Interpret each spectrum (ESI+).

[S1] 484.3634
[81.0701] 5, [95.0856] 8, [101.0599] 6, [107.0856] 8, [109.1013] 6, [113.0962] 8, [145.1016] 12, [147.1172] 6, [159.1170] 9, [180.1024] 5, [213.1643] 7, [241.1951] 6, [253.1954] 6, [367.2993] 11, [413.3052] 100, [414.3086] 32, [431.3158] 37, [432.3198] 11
Ion C27H50NO6+, likely [M+NH4]+ of C27H46O6; structure open. tR 271 s.
Possible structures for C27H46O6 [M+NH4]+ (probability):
- CC(CCC(O)C(C)C(=O)O)C1CCC2C3C(O)CC4CC(O)CCC4(C)C3CC(O)C12C: 13%
- CC(CCCC(C)(O)C(=O)O)C1CCC2C3C(O)CC4CC(O)CCC4(C)C3CC(O)C12C: 11%
- CC(CCC(O)C(C)C(=O)O)C1C(O)CC2C3C(O)CC4CC(O)CCC4(C)C3CCC21C: 3%
- not listed: 73%
Fragment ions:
- 81.0701 C6H9+
- 95.0856 C7H11+
- 101.0599 C5H9O2+
- 107.0856 C8H11+
- 109.1013 C8H13+
- 113.0962 C7H13O+
- 145.1016 C11H13+
- 147.1172 C11H15+
- 159.1170 C12H15+
- 180.1024 C10H14NO2+
- 213.1643 C16H21+
- 241.1951 C18H25+
- 253.1954 C19H25+
- 367.2993 C26H39O+
- 413.3052 C27H41O3+
- 431.3158 C27H43O4+

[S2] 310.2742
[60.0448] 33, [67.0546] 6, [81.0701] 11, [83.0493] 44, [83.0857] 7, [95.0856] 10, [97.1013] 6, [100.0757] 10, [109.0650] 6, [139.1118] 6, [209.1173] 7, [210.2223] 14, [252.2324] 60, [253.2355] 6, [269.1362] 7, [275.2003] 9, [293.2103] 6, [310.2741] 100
Composition C19H36NO2+; not identified further. tR 273 s.
Fragment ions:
- 60.0448 C2H6NO+
- 67.0546 C5H7+
- 81.0701 C6H9+
- 83.0493 C5H7O+
- 83.0857 C6H11+
- 95.0856 C7H11+
- 97.1013 C7H13+
- 100.0757 C5H10NO+
- 109.0650 C7H9O+
- 139.1118 C9H15O+
- 210.2223 C14H28N+
- 252.2324 C16H30NO+
- 310.2741 precursor

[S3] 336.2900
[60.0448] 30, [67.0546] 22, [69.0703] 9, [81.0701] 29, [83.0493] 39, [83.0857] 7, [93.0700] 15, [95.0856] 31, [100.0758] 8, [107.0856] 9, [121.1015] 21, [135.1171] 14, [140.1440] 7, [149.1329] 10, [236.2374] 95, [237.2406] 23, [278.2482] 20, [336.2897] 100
Composition C21H38NO2+; not identified further. tR 278 s.
Fragment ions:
- 60.0448 C2H6NO+
- 67.0546 C5H7+
- 69.0703 C5H9+
- 81.0701 C6H9+
- 83.0493 C5H7O+
- 83.0857 C6H11+
- 93.0700 C7H9+
- 95.0856 C7H11+
- 100.0758 C5H10NO+
- 107.0856 C8H11+
- 121.1015 C9H13+
- 135.1171 C10H15+
- 140.1440 C9H18N+
- 149.1329 C11H17+
- 236.2374 C16H30N+
- 278.2482 C18H32NO+
- 336.2897 precursor

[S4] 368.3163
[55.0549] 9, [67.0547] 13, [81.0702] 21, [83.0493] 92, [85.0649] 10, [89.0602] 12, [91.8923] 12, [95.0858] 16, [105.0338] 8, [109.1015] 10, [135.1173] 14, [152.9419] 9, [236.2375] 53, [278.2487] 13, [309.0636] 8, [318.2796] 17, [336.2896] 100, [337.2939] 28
Ion C22H42NO3+, likely [M+H]+ of C22H41NO3; structure open. tR 281 s.
Fragment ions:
- 55.0549 C4H7+
- 67.0547 C5H7+
- 81.0702 C6H9+
- 83.0493 C5H7O+
- 85.0649 C5H9O+
- 95.0858 C7H11+
- 105.0338 C7H5O+
- 109.1015 C8H13+
- 135.1173 C10H15+
- 236.2375 C16H30N+
- 278.2487 C18H32NO+
- 318.2796 C21H36NO+
- 336.2896 C21H38NO2+

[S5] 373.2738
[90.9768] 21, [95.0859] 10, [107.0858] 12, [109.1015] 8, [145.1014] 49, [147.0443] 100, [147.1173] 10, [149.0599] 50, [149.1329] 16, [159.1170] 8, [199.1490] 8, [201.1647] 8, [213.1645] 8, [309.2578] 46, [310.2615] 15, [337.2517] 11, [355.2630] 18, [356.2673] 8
Composition C24H37O3+; not identified further. tR 282 s.
Fragment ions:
- 95.0859 C7H11+
- 107.0858 C8H11+
- 109.1015 C8H13+
- 145.1014 C11H13+
- 147.0443 C9H7O2+
- 147.1173 C11H15+
- 149.0599 C9H9O2+
- 149.1329 C11H17+
- 159.1170 C12H15+
- 199.1490 C15H19+
- 201.1647 C15H21+
- 213.1645 C16H21+
- 309.2578 C23H33+
- 337.2517 C24H33O+
- 355.2630 C24H35O2+

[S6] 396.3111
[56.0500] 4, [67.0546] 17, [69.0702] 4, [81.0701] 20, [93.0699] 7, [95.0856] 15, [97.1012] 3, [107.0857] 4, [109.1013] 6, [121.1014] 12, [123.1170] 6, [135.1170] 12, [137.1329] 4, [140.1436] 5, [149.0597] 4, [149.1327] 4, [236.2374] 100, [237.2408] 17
Composition C23H42NO4+; not identified further. tR 283 s.
Fragment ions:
- 67.0546 C5H7+
- 69.0702 C5H9+
- 81.0701 C6H9+
- 93.0699 C7H9+
- 95.0856 C7H11+
- 107.0857 C8H11+
- 109.1013 C8H13+
- 121.1014 C9H13+
- 123.1170 C9H15+
- 135.1170 C10H15+
- 140.1436 C9H18N+
- 149.0597 C9H9O2+
- 236.2374 C16H30N+

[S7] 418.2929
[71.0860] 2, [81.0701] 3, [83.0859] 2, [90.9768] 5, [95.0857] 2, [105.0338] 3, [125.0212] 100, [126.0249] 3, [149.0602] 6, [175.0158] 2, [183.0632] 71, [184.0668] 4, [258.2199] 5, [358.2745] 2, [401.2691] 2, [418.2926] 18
Composition C23H41NNaO4+; not identified further. Another ion of the same compound would help confirm this. tR 283 s.
Fragment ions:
- 125.0212 C4H6NaO3+
- 149.0602 C9H9O2+
- 183.0632 C7H12NaO4+
- 258.2199 C16H29NNa+
- 418.2926 precursor

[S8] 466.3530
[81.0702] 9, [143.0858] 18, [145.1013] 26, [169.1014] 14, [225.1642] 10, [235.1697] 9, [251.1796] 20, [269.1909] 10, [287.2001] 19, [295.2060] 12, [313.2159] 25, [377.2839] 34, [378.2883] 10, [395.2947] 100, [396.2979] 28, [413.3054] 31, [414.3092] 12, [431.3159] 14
Ion C27H48NO5+, likely [M+NH4]+ of C27H44O5; structure open. tR 284 s.
Possible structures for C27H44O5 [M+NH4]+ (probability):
- 3alpha,12alpha-Dihydroxy-7-oxo-5beta-cholestan-26-oic acid, CC(CCCC(C)C1CCC2C3C(=O)CC4CC(O)CCC4(C)C3CC(O)C12C)C(=O)O: 15%
- CC1(C)CCC(C(C)(O)C2CCC3(O)C4=CCC5CC(O)C(O)CC5(C)C4CCC23C)O1: 4%
- not listed: 81%
Fragment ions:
- 81.0702 C6H9+
- 143.0858 C11H11+
- 145.1013 C11H13+
- 169.1014 C13H13+
- 225.1642 C17H21+
- 235.1697 C15H23O2+
- 251.1796 C19H23+
- 377.2839 C27H37O+
- 395.2947 C27H39O2+
- 413.3054 C27H41O3+
- 431.3159 C27H43O4+

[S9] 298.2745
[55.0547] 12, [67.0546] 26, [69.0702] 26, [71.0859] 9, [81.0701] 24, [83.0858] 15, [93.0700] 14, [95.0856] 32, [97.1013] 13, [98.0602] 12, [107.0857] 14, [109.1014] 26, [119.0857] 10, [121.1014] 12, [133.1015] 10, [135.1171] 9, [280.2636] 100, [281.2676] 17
Composition C18H36NO2+; not identified further. tR 285 s.
Fragment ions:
- 55.0547 C4H7+
- 67.0546 C5H7+
- 69.0702 C5H9+
- 71.0859 C5H11+
- 81.0701 C6H9+
- 83.0858 C6H11+
- 93.0700 C7H9+
- 95.0856 C7H11+
- 97.1013 C7H13+
- 98.0602 C5H8NO+
- 107.0857 C8H11+
- 109.1014 C8H13+
- 119.0857 C9H11+
- 121.1014 C9H13+
- 133.1015 C10H13+
- 135.1171 C10H15+
- 280.2636 C18H34NO+

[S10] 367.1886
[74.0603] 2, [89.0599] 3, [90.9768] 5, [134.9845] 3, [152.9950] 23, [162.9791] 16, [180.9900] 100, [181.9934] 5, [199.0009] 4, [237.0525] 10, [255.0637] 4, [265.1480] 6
Ion C16H32O7P+, likely [M+H]+ of C16H31O7P; structure open. tR 287 s.
Possible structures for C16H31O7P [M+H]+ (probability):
- CCCCOC(=O)CC(C(=O)O)P(=O)(OCCCC)OCCCC (in silico): 7%
- CCCCOC(=O)CC(C(=O)OCCCC)P(=O)(OCC)OCC (in silico): 5%
- not listed: 88%
Fragment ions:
- 152.9950 C3H6O5P+
- 162.9791 C4H4O5P+
- 180.9900 C4H6O6P+
- 237.0525 C8H14O6P+
- 255.0637 C8H16O7P+

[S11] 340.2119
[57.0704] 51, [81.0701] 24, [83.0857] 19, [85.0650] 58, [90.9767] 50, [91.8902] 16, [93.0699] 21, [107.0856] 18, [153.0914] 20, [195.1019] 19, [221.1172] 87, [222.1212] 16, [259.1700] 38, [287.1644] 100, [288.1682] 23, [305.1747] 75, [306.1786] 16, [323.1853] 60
Ion C18H30NO5+, likely [M+NH4]+ of C18H26O5; structure open. tR 291 s.
Fragment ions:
- 57.0704 C4H9+
- 81.0701 C6H9+
- 83.0857 C6H11+
- 85.0650 C5H9O+
- 93.0699 C7H9+
- 107.0856 C8H11+
- 153.0914 C9H13O2+
- 195.1019 C11H15O3+
- 221.1172 C13H17O3+
- 259.1700 C17H23O2+
- 287.1644 C18H23O3+
- 305.1747 C18H25O4+
- 323.1853 C18H27O5+

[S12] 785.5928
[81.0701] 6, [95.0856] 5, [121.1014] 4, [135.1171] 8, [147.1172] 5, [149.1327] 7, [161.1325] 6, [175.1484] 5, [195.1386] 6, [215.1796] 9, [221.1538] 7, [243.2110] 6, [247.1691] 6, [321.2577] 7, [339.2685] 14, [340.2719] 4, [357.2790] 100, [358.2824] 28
Composition C48H81O8+; not identified further. tR 298 s.
Possible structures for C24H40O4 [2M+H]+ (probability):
- Deoxycholic acid, CC(CCC(=O)O)C1CCC2C3CCC4CC(O)CCC4(C)C3CC(O)C12C: 30%
- ChenoDeoxyCholic acid, CC(CCC(=O)O)C1CCC2C3C(O)CC4CC(O)CCC4(C)C3CCC12C: 13%
- Hyodeoxycholic acid, CC(CCC(=O)O)C1CCC2C3CC(O)C4CC(O)CCC4(C)C3CCC12C: 5%
- CC(CCC(=O)O)C1CCC2C3CCC4CC(O)CCC4(C)C3C(O)CC12C: 4%
- 1beta,3alpha-Dihydroxy-5beta-cholan-24-oic Acid, CC(CCC(=O)O)C1CCC2C3CCC4CC(O)CC(O)C4(C)C3CCC12C: 3%
- not listed: 45%
Fragment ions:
- 81.0701 C6H9+
- 95.0856 C7H11+
- 121.1014 C9H13+
- 135.1171 C10H15+
- 147.1172 C11H15+
- 149.1327 C11H17+
- 161.1325 C12H17+
- 175.1484 C13H19+
- 195.1386 C12H19O2+
- 215.1796 C16H23+
- 221.1538 C14H21O2+
- 243.2110 C18H27+
- 247.1691 C16H23O2+
- 321.2577 C24H33+
- 339.2685 C24H35O+
- 357.2790 C24H37O2+

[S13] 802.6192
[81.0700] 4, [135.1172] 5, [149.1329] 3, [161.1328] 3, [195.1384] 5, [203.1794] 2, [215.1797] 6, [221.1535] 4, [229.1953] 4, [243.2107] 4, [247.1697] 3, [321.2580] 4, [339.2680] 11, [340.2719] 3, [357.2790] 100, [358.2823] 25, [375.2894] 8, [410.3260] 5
Composition C48H84NO8+; not identified further. Another ion of the same compound would help confirm this. tR 299 s.
Fragment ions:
- 135.1172 C10H15+
- 195.1384 C12H19O2+
- 215.1797 C16H23+
- 221.1535 C14H21O2+
- 243.2107 C18H27+
- 339.2680 C24H35O+
- 357.2790 C24H37O2+
- 375.2894 C24H39O3+
- 410.3260 C24H44NO4+

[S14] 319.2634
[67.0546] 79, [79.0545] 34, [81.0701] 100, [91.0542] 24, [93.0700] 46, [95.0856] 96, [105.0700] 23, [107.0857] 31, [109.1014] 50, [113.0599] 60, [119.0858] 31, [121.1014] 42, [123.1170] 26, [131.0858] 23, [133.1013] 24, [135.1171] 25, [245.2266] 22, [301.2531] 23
Composition C21H35O2+; not identified further. tR 299 s.
Fragment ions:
- 67.0546 C5H7+
- 79.0545 C6H7+
- 81.0701 C6H9+
- 91.0542 C7H7+
- 93.0700 C7H9+
- 95.0856 C7H11+
- 105.0700 C8H9+
- 107.0857 C8H11+
- 109.1014 C8H13+
- 113.0599 C6H9O2+
- 119.0858 C9H11+
- 121.1014 C9H13+
- 123.1170 C9H15+
- 131.0858 C10H11+
- 133.1013 C10H13+
- 135.1171 C10H15+
- 245.2266 C18H29+
- 301.2531 C21H33O+

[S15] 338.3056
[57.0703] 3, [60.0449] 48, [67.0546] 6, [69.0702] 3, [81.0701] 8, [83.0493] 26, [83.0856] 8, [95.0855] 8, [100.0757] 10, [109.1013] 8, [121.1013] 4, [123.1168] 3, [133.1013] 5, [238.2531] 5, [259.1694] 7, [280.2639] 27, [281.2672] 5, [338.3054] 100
Composition C21H40NO2+; not identified further. tR 300 s.
Fragment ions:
- 57.0703 C4H9+
- 60.0449 C2H6NO+
- 67.0546 C5H7+
- 69.0702 C5H9+
- 81.0701 C6H9+
- 83.0493 C5H7O+
- 83.0856 C6H11+
- 95.0855 C7H11+
- 100.0757 C5H10NO+
- 109.1013 C8H13+
- 121.1013 C9H13+
- 123.1168 C9H15+
- 133.1013 C10H13+
- 238.2531 C16H32N+
- 280.2639 C18H34NO+
- 338.3054 precursor

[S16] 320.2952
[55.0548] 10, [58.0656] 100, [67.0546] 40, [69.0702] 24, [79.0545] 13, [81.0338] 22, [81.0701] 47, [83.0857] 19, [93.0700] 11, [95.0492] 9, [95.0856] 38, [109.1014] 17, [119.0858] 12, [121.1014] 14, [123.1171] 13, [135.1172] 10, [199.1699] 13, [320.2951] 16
Composition C21H38NO+; not identified further. tR 311 s.
Fragment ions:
- 55.0548 C4H7+
- 58.0656 C3H8N+
- 67.0546 C5H7+
- 69.0702 C5H9+
- 79.0545 C6H7+
- 81.0338 C5H5O+
- 81.0701 C6H9+
- 83.0857 C6H11+
- 93.0700 C7H9+
- 95.0492 C6H7O+
- 95.0856 C7H11+
- 109.1014 C8H13+
- 119.0858 C9H11+
- 121.1014 C9H13+
- 123.1171 C9H15+
- 135.1172 C10H15+
- 320.2951 precursor

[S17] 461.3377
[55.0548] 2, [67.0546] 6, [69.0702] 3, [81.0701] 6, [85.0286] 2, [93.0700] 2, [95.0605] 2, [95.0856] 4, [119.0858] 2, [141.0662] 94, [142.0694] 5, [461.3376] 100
Best ion formula, uncertain: C27H45N2O4+. tR 319 s.
Fragment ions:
- 67.0546 C5H7+
- 81.0701 C6H9+
- 95.0856 C7H11+
- 141.0662 C6H9N2O2+
- 461.3376 precursor

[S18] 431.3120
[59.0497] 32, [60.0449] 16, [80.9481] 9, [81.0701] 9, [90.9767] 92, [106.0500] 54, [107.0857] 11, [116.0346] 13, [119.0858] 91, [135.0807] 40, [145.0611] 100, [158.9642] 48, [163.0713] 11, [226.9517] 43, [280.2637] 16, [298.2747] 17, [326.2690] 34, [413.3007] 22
Ion C22H43N2O6+, likely [M+H]+ of C22H42N2O6; structure open. tR 324 s.
Possible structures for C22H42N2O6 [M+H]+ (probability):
- N-3-hydroxy-13-methyl-hexadecanoyl glycyl-serine, CC(C)CCCCCCCCCCCC(O)CC(=O)NCC(=O)NC(CO)C(=O)O: 28%
- CCCCCCCCCCCCCCC(O)CC(=O)NCC(=O)NC(CO)C(=O)O (in silico): 3%
- not listed: 69%
Fragment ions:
- 59.0497 C3H7O+
- 60.0449 C2H6NO+
- 81.0701 C6H9+
- 106.0500 C3H8NO3+
- 107.0857 C8H11+
- 116.0346 C4H6NO3+
- 119.0858 C9H11+
- 135.0807 C9H11O+
- 145.0611 C5H9N2O3+
- 163.0713 C5H11N2O4+
- 280.2637 C18H34NO+
- 298.2747 C18H36NO2+
- 326.2690 C19H36NO3+
- 413.3007 C22H41N2O5+

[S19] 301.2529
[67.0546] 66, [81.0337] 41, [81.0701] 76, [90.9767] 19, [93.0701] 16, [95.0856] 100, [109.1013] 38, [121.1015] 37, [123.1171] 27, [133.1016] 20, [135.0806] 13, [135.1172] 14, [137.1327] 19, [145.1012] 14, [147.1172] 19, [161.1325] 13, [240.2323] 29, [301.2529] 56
Composition C21H33O+; not identified further. tR 327 s.
Fragment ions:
- 67.0546 C5H7+
- 81.0337 C5H5O+
- 81.0701 C6H9+
- 93.0701 C7H9+
- 95.0856 C7H11+
- 109.1013 C8H13+
- 121.1015 C9H13+
- 123.1171 C9H15+
- 133.1016 C10H13+
- 135.0806 C9H11O+
- 135.1172 C10H15+
- 137.1327 C10H17+
- 145.1012 C11H13+
- 147.1172 C11H15+
- 161.1325 C12H17+
- 301.2529 precursor

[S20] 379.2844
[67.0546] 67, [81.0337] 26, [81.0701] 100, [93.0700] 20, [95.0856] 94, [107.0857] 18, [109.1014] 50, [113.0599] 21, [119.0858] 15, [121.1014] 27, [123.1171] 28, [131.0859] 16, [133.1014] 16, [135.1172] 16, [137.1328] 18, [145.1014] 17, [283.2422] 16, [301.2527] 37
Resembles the [M+H]+ spectrum of Methyl Deoxycholate (COC(=O)CCC(C)C1CCC2C3CCC4CC(O)CCC4(C)C3CC(O)C12C, m/z 407.3156); the precursor differs by -C2H4. Formula C23H38O4, [M+H]+. The formula is firmer than the structure. tR 331 s.
Fragment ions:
- 67.0546 C5H7+
- 81.0337 C5H5O+
- 81.0701 C6H9+
- 93.0700 C7H9+
- 95.0856 C7H11+
- 107.0857 C8H11+
- 109.1014 C8H13+
- 119.0858 C9H11+
- 121.1014 C9H13+
- 123.1171 C9H15+
- 131.0859 C10H11+
- 133.1014 C10H13+
- 135.1172 C10H15+
- 145.1014 C11H13+

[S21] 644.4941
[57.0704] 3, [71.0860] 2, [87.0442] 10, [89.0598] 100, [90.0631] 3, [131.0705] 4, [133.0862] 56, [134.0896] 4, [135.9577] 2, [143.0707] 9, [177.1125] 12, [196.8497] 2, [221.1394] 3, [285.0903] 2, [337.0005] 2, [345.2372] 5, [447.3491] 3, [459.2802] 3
Ion C32H70NO11+, likely [M+NH4]+ of C32H66O11; structure open. tR 353 s.
Possible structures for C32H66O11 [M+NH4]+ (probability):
- CCCCCCCCCCCCOCCOCCOCCOCCOCCOCCOCCOCCOCCOCCO: 37%
- CC(C)CC(C)CC(CC(C)C)OCCOCCOCCOCCOCCOCCOCCOCCOCCOCCO: 6%
- CCCCCCCCCCC(C)OCCOCCOCCOCCOCCOCCOCCOCCOCCOCCO (in silico): 4%
- not listed: 53%
Fragment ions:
- 87.0442 C4H7O2+
- 89.0598 C4H9O2+
- 131.0705 C6H11O3+
- 133.0862 C6H13O3+
- 143.0707 C7H11O3+
- 177.1125 C8H17O4+

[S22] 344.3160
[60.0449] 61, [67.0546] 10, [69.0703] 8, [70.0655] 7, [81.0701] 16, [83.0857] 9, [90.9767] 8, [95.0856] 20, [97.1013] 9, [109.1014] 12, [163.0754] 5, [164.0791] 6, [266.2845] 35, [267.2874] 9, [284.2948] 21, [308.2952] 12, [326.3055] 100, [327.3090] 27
[M+H]+ of Cer 20:0;O2, C20H41NO3. tR 360 s.
Fragment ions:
- 60.0449 C2H6NO+
- 67.0546 C5H7+
- 69.0703 C5H9+
- 70.0655 C4H8N+
- 81.0701 C6H9+
- 83.0857 C6H11+
- 95.0856 C7H11+
- 97.1013 C7H13+
- 109.1014 C8H13+
- 266.2845 C18H36N+
- 284.2948 C18H38NO+
- 308.2952 C20H38NO+
- 326.3055 C20H40NO2+

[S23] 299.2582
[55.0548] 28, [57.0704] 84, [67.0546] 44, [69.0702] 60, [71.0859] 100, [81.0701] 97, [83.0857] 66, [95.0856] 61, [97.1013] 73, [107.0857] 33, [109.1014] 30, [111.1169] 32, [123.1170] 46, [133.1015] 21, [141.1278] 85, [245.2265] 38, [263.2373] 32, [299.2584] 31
Composition C18H35O3+; not identified further. tR 367 s.
Fragment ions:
- 55.0548 C4H7+
- 57.0704 C4H9+
- 67.0546 C5H7+
- 69.0702 C5H9+
- 71.0859 C5H11+
- 81.0701 C6H9+
- 83.0857 C6H11+
- 95.0856 C7H11+
- 97.1013 C7H13+
- 107.0857 C8H11+
- 109.1014 C8H13+
- 111.1169 C8H15+
- 123.1170 C9H15+
- 133.1015 C10H13+
- 141.1278 C9H17O+
- 245.2265 C18H29+
- 263.2373 C18H31O+
- 299.2584 precursor

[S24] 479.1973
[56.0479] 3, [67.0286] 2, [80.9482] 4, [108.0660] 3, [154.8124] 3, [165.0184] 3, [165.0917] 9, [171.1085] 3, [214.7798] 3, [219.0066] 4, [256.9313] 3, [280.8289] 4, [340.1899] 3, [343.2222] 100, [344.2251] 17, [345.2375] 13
No annotation. tR 370 s.

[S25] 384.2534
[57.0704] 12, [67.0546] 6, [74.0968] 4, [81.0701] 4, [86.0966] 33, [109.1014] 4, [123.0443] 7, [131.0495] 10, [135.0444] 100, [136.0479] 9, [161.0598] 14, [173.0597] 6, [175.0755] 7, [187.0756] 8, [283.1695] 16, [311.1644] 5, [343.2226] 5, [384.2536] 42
[M+H]+, C24H33NO3, CC(C)CNC(=O)C=CC=CCCCCCCC=Cc1ccc2c(c1)OCO2, guineensine [level 2] Chain isomers are possible. tR 371 s.
Fragment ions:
- 57.0704 C4H9+
- 67.0546 C5H7+
- 74.0968 C4H12N+
- 81.0701 C6H9+
- 86.0966 C5H12N+
- 109.1014 C8H13+
- 123.0443 C7H7O2+
- 131.0495 C9H7O+
- 135.0444 C8H7O2+
- 161.0598 C10H9O2+
- 173.0597 C11H9O2+
- 175.0755 C11H11O2+
- 187.0756 C12H11O2+
- 283.1695 C19H23O2+
- 311.1644 C20H23O3+
- 384.2536 precursor

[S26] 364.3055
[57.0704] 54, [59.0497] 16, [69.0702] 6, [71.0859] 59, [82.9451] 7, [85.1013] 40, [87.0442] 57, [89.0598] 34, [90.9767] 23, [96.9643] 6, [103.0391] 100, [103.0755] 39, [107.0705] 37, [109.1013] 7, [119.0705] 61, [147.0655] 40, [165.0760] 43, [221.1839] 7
Ion C19H42NO5+, likely [M+NH4]+ of C19H38O5; structure open. tR 373 s.
Possible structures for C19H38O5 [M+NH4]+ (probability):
- 2-[2-(2-tridecoxyethoxy)ethoxy]acetic acid, CCCCCCCCCCCCCOCCOCCOCC(=O)O: 36%
- not listed: 64%
Fragment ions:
- 57.0704 C4H9+
- 59.0497 C3H7O+
- 69.0702 C5H9+
- 71.0859 C5H11+
- 85.1013 C6H13+
- 87.0442 C4H7O2+
- 103.0391 C4H7O3+
- 103.0755 C5H11O2+
- 107.0705 C4H11O3+
- 109.1013 C8H13+
- 119.0705 C5H11O3+
- 147.0655 C6H11O4+
- 165.0760 C6H13O5+

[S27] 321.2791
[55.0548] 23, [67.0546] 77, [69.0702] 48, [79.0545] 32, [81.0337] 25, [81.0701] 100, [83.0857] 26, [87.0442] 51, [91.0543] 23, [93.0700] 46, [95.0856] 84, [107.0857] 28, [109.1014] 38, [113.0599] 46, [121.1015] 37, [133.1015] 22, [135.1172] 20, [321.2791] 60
Composition C21H37O2+; not identified further. tR 375 s.
Fragment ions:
- 55.0548 C4H7+
- 67.0546 C5H7+
- 69.0702 C5H9+
- 79.0545 C6H7+
- 81.0337 C5H5O+
- 81.0701 C6H9+
- 83.0857 C6H11+
- 87.0442 C4H7O2+
- 91.0543 C7H7+
- 93.0700 C7H9+
- 95.0856 C7H11+
- 107.0857 C8H11+
- 109.1014 C8H13+
- 113.0599 C6H9O2+
- 121.1015 C9H13+
- 133.1015 C10H13+
- 135.1172 C10H15+
- 321.2791 precursor

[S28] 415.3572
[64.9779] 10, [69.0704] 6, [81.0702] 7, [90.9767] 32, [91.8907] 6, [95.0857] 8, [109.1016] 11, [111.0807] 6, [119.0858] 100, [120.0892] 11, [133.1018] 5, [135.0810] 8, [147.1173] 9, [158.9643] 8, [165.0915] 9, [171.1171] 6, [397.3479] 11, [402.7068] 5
Composition C28H47O2+; not identified further. tR 376 s.
Possible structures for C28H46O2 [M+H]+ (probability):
- CC(=CCC1=CC(=O)C(C)=C(C)C1=O)CCCC(C)CCCC(C)CCCC(C)C: 19%
- CC(=CCC1=C(C)C(=O)C(C)=CC1=O)CCCC(C)CCCC(C)CCCC(C)C: 4%
- 24-methylenecholest-4-ene-3beta,6beta-diol, C=C(CCC(C)C1CCC2C3CC(O)C4=CC(O)CCC4(C)C3CCC12C)C(C)C: 4%
- not listed: 73%
Fragment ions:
- 69.0704 C5H9+
- 81.0702 C6H9+
- 95.0857 C7H11+
- 109.1016 C8H13+
- 111.0807 C7H11O+
- 119.0858 C9H11+
- 133.1018 C10H13+
- 135.0810 C9H11O+
- 147.1173 C11H15+
- 165.0915 C10H13O2+
- 171.1171 C13H15+
- 397.3479 C28H45O+

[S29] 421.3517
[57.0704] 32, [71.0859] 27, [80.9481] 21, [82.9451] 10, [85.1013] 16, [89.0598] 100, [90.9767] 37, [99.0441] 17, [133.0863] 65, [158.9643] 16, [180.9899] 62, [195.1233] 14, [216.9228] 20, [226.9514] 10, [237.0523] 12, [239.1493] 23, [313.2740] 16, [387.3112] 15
Ion C23H49O6+, likely [M+H]+ of C23H48O6; structure open. tR 377 s.
Possible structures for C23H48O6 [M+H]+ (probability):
- 2-[2-[2-[2-(2-tridecoxyethoxy)ethoxy]ethoxy]ethoxy]ethanol, CCCCCCCCCCCCCOCCOCCOCCOCCOCCO: 30%
- not listed: 70%
Fragment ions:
- 57.0704 C4H9+
- 71.0859 C5H11+
- 85.1013 C6H13+
- 99.0441 C5H7O2+
- 195.1233 C8H19O5+
- 239.1493 C10H23O6+
- 387.3112 C22H43O5+

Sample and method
Sample origin: Homo sapiens
MS platform: Q Exactive
Study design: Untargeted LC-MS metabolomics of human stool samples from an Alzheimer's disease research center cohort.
Sample metadata: material: stool
Dataset: U19 Stanford ADRC Samples
